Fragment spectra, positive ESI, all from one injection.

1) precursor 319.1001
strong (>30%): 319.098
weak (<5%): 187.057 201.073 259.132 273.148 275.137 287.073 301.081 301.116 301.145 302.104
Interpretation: Likely formula C11H20O9 ([M+Na]+, ion C11H20NaO9+). Likely class: Organooxygen compounds. (p = 0.93). Eluted at 40 s.
Chance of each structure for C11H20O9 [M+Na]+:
COC1OC(COC2OC(CO)C(O)C2O)C(O)C1O (16%)
COC1OC(CO)C(OC2OC(CO)C(O)C2O)C1O (11%)
COC1OCC(O)C(OC2OCC(O)C(O)C2O)C1O (10%)
COC1OC(CO)C(O)C1OC1OC(CO)C(O)C1O (10%)
not listed (53%)
Peak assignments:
187.057 = C6H12NaO5+
201.073 = C7H14NaO5+
287.073 = C10H16NaO8+ (CH4O lost)
319.098 = C11H20NaO9+ precursor

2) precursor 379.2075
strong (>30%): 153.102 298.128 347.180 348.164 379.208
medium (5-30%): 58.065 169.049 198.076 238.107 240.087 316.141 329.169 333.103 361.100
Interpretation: The ion is C16H31N2O8+. Another ion of the same compound would help confirm this. (p = 0.93). Eluted at 65 s.
Peak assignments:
58.065 = C3H8N+
153.102 = C8H13N2O+
169.049 = C8H9O4+
198.076 = C9H12NO4+
298.128 = C14H20NO6+ (C2H11NO2 lost)
329.169 = C15H25N2O6+ (CH6O2 lost)
347.180 = C15H27N2O7+ (CH4O lost)
348.164 = C15H26NO8+ (CH5N lost)
379.208 = C16H31N2O8+ precursor

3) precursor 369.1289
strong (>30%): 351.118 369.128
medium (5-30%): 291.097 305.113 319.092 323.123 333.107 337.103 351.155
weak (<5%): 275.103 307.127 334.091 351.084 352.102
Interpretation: Likely formula C16H20N2O8 ([M+H]+, ion C16H21N2O8+). (p = 0.85). Eluted at 94 s.
Peak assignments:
291.097 = C14H15N2O5+ (C2H6O3 lost)
305.113 = C15H17N2O5+ (CH2O2 + H2O lost)
307.127 = C15H19N2O5+ (CH2O3 lost)
319.092 = C15H15N2O6+ (CH6O2 lost)
323.123 = C15H19N2O6+ (CH2O2 lost)
333.107 = C16H17N2O6+ (2 H2O lost)
337.103 = C15H17N2O7+ (CH4O lost)
351.118 = C16H19N2O7+ (H2O lost)
369.128 = C16H21N2O8+ precursor

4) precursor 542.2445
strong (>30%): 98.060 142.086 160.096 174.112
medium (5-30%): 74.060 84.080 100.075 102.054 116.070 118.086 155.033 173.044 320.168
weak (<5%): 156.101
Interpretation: Likely formula C22H39NO14 ([M+H]+, ion C22H40NO14+). Likely class: Organooxygen compounds. (p = 0.97). Eluted at 138 s.
Peak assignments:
74.060 = C3H8NO+
84.080 = C5H10N+
98.060 = C5H8NO+
100.075 = C5H10NO+
102.054 = C4H8NO2+
116.070 = C5H10NO2+
118.086 = C5H12NO2+
142.086 = C7H12NO2+
155.033 = C7H7O4+
160.096 = C7H14NO3+
173.044 = C7H9O5+
174.112 = C8H16NO3+
320.168 = C14H26NO7+

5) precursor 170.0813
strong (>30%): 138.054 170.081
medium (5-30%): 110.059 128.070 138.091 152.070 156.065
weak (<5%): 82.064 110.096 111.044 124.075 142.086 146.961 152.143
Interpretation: The ion is C8H12NO3+. (p = 1.00). Eluted at 84 s.
Peak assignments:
82.064 = C5H8N+ (C3H4O3 lost)
110.059 = C6H8NO+ (C2H4O2 lost)
111.044 = C6H7O2+ (C2H5NO lost)
124.075 = C7H10NO+ (CH2O2 lost)
128.070 = C6H10NO2+ (C2H2O lost)
138.054 = C7H8NO2+ (CH4O lost)
142.086 = C7H12NO2+ (CO lost)
152.070 = C8H10NO2+ (H2O lost)
156.065 = C7H10NO3+ (CH2 lost)
170.081 = C8H12NO3+ precursor

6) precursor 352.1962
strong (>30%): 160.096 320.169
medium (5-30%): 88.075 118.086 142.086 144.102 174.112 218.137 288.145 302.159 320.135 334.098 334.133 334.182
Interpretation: The ion is C15H30NO8+. Likely class: Organooxygen compounds. (p = 0.98). Eluted at 121 s.
Peak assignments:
88.075 = C4H10NO+
118.086 = C5H12NO2+
142.086 = C7H12NO2+
144.102 = C7H14NO2+
160.096 = C7H14NO3+
174.112 = C8H16NO3+
218.137 = C10H20NO4+
302.159 = C14H24NO6+ (CH6O2 lost)
320.169 = C14H26NO7+ (CH4O lost)

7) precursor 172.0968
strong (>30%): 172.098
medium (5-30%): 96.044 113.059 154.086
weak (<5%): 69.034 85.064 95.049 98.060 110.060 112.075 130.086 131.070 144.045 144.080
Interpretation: The ion is C8H14NO3+. (p = 0.98). Eluted at 119 s.
Peak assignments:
69.034 = C4H5O+
85.064 = C5H9O+ (C3H5NO2 lost)
95.049 = C6H7O+ (C2H7NO2 lost)
96.044 = C5H6NO+ (C3H8O2 lost)
98.060 = C5H8NO+ (C3H6O2 lost)
110.060 = C6H8NO+ (C2H6O2 lost)
112.075 = C6H10NO+ (C2H4O2 lost)
113.059 = C6H9O2+ (C2H5NO lost)
130.086 = C6H12NO2+ (C2H2O lost)
131.070 = C6H11O3+ (C2H3N lost)
154.086 = C8H12NO2+ (H2O lost)
172.098 = C8H14NO3+ precursor

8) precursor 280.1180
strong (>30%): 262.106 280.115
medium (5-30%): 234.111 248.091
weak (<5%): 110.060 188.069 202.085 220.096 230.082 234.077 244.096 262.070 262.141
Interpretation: The ion is C14H18NO5+. (p = 1.00). Eluted at 135 s.
Peak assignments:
110.060 = C6H8NO+
202.085 = C12H12NO2+ (C2H6O3 lost)
220.096 = C12H14NO3+ (C2H4O2 lost)
234.111 = C13H16NO3+ (CH2O2 lost)
244.096 = C14H14NO3+ (2 H2O lost)
248.091 = C13H14NO4+ (CH4O lost)
262.106 = C14H16NO4+ (H2O lost)
280.115 = C14H18NO5+ precursor

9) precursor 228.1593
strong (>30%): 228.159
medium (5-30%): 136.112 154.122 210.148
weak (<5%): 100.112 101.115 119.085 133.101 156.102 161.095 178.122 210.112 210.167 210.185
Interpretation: Likely formula C12H21NO3 ([M+H]+, ion C12H22NO3+). (p = 0.89). Eluted at 155 s.
Peak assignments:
100.112 = C6H14N+
119.085 = C9H11+
133.101 = C10H13+ (C2H9NO3 lost)
136.112 = C9H14N+ (C3H8O3 lost)
154.122 = C9H16NO+ (C3H6O2 lost)
156.102 = C8H14NO2+ (C4H8O lost)
161.095 = C11H13O+ (CH9NO2 lost)
178.122 = C11H16NO+ (CH6O2 lost)
210.148 = C12H20NO2+ (H2O lost)
228.159 = C12H22NO3+ precursor

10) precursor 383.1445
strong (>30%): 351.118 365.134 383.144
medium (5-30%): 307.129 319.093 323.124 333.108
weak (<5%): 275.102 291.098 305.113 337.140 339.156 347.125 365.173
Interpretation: Likely formula C17H22N2O8 ([M+H]+, ion C17H23N2O8+). (p = 0.92). Eluted at 154 s.
Peak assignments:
333.108 = C16H17N2O6+ (CH6O2 lost)
351.118 = C16H19N2O7+ (CH4O lost)
365.134 = C17H21N2O7+ (H2O lost)
383.144 = C17H23N2O8+ precursor

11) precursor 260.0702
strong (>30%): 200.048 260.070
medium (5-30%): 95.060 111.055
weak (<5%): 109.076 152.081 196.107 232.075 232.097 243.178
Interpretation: Likely formula C9H13N3O4S ([M+H]+, ion C9H14N3O4S+). Likely class: Carboxylic acids and derivatives. (p = 0.93). Eluted at 175 s.
Peak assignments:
95.060 = C5H7N2+
109.076 = C6H9N2+
111.055 = C5H7N2O+
152.081 = C7H10N3O+
196.107 = C9H14N3O2+ (O2S lost)
200.048 = C7H10N3O2S+ (C2H4O2 lost)
232.075 = C8H14N3O3S+ (CO lost)
260.070 = C9H14N3O4S+ precursor

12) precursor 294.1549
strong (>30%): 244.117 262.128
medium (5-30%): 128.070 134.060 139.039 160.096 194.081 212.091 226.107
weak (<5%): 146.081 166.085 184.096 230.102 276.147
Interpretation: Likely formula C12H23NO7 ([M+H]+, ion C12H24NO7+). (p = 0.85). Eluted at 60 s.
Chance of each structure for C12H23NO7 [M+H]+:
COC1OC(C)C(NC(=O)C(O)CCO)C(O)C1OC (8%)
COC1OC(CO)C(O)C(O)C1CC1NCC(O)C1O (7%)
not listed (85%)
Peak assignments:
128.070 = C6H10NO2+
134.060 = C8H8NO+
139.039 = C7H7O3+
146.081 = C6H12NO3+
160.096 = C7H14NO3+
194.081 = C10H12NO3+
212.091 = C10H14NO4+ (C2H10O3 lost)
226.107 = C11H16NO4+ (CH8O3 lost)
230.102 = C10H16NO5+ (C2H8O2 lost)
244.117 = C11H18NO5+ (CH6O2 lost)
262.128 = C11H20NO6+ (CH4O lost)

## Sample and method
Source given for the study: environmental samples
Acquired on: LTQ Orbitrap Elite
Latitude and longitude as deposited: 32.87 N, 117.26 W
Setting: pier ocean water
Method: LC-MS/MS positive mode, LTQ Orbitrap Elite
Extract: PPL solid-phase extraction
Material: seawater or river water
Dataset: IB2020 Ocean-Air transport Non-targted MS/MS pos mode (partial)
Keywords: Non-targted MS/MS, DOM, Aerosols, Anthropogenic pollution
